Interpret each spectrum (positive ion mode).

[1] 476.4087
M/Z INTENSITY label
459.382 100.0 C30H51O3+ loss of NH3
460.385 23.3
441.370 13.5 C30H49O2+ loss of H2O + NH3
458.370 7.1
Call: Composition C30H54NO3+; not identified further. RT 13.5 min.

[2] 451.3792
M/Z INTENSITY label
433.366 100.0 C28H49O3+ loss of H2O
363.325 62.9 C24H43O2+ loss of C4H8O2
167.070 41.7 C9H11O3+
415.358 39.1 C28H47O2+ loss of 2 H2O
434.367 25.5
416.359 15.5
364.325 6.1
417.376 5.8
433.430 5.6
363.373 4.9
Call: C28H51O4+; most likely C28H50O4 as [M+H]+. No structure assigned. RT 13.8 min.

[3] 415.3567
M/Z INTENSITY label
415.356 100.0 precursor
247.205 68.4 C17H27O+ loss of C11H20O
229.195 49.9 C17H25+ loss of C11H22O2
259.205 48.2 C18H27O+ loss of C10H20O
397.347 38.4 C28H45O+ loss of H2O
137.132 27.5 C10H17+
241.195 27.5 C18H25+ loss of C10H22O2
95.086 14.1 C7H11+
101.097 11.3 C6H13O+
245.191 11.2 C17H25O+ loss of C11H22O
Call: Composition C28H47O2+; not identified further. RT 13.7 min.

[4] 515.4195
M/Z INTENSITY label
439.359 100.0 C30H47O2+ loss of C2H8N2O
499.378 88.4
421.346 65.4
497.367 64.6
437.341 49.7 C30H45O2+ loss of C2H10N2O
438.341 48.0
457.367 44.4 C30H49O3+ loss of C2H6N2
481.335 43.3
481.360 40.6
203.180 35.5
Call: Composition C32H55N2O3+; not identified further. Another ion of the same compound would help confirm this. RT 13.4 min.

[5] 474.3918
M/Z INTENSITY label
439.357 100.0 C30H47O2+ loss of H2O + NH3
457.366 97.1 C30H49O3+ loss of NH3
474.390 36.6 precursor
458.371 21.4
440.359 20.9
205.195 15.2 C15H25+
456.355 11.0
125.096 9.4 C8H13O+
421.346 9.1 C30H45O+ loss of 2 H2O + NH3
227.164 8.0 C13H23O3+
Call: C30H52NO3+; most likely C30H48O3 as [M+NH4]+. No structure assigned. RT 13.7 min.

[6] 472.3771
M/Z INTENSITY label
455.351 100.0 C30H47O3+ loss of NH3
437.340 86.0 C30H45O2+ loss of H2O + NH3
472.378 34.6 precursor
456.356 19.7
205.196 18.5 C15H25+
438.343 16.7
419.327 12.9 C30H43O+ loss of 2 H2O + NH3
219.211 12.0 C16H27+
273.184 8.4 C18H25O2+ loss of C12H25NO
233.153 6.4 C15H21O2+
Call: C30H50NO3+; most likely C30H46O3 as [M+NH4]+. No structure assigned. RT 13.6 min.

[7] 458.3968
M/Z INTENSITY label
441.371 100.0 C30H49O2+ loss of NH3
423.360 90.3 C30H47O+ loss of H2O + NH3
191.178 25.5
424.365 24.2
203.179 18.9
439.352 17.5
405.351 17.4 C30H45+ loss of 2 H2O + NH3
440.359 15.8
189.162 15.4
109.101 14.9 C8H13+
Call: Composition C30H52NO2+; not identified further. RT 13.3 min.

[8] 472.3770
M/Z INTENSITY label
455.350 100.0 C30H47O3+ loss of NH3
437.341 68.3 C30H45O2+ loss of H2O + NH3
259.169 29.7 C17H23O2+
472.374 25.2 precursor
456.351 17.2
438.344 15.7
205.194 14.1 C15H25+
457.365 14.0
419.328 13.0 C30H43O+ loss of 2 H2O + NH3
439.354 9.0
Call: C30H50NO3+; most likely C30H46O3 as [M+NH4]+. No structure assigned. RT 13.6 min.

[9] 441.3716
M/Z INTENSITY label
441.371 100.0 precursor
205.194 9.5 C15H25+
423.361 7.7 C30H47O+ loss of H2O
191.179 5.9
109.101 5.0 C8H13+
203.179 4.9
217.194 4.2 C16H25+
425.371 3.8
177.162 3.3
407.364 3.1
Call: Composition C30H49O2+; not identified further. RT 13.3 min.

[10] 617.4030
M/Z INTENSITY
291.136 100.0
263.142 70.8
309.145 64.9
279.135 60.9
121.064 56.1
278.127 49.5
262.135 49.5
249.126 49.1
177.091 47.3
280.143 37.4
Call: Unknown. RT 13.7 min.

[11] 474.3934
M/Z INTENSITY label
457.367 100.0 C30H49O3+ loss of NH3
458.369 21.6
205.194 13.9 C15H25+
439.354 10.5 C30H47O2+ loss of H2O + NH3
474.392 4.2 precursor
Call: C30H52NO3+; most likely C30H48O3 as [M+NH4]+. No structure assigned. RT 13.4 min.

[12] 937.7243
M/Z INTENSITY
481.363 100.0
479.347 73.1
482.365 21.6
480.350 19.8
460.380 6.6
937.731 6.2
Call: No annotation. RT 13.5 min.

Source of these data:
Species: Euphorbia fiherenensis
MS platform: Maxis II q-TOF
Preparation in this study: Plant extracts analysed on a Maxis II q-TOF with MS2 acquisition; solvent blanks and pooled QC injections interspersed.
Dataset: Various plant parts
Accession: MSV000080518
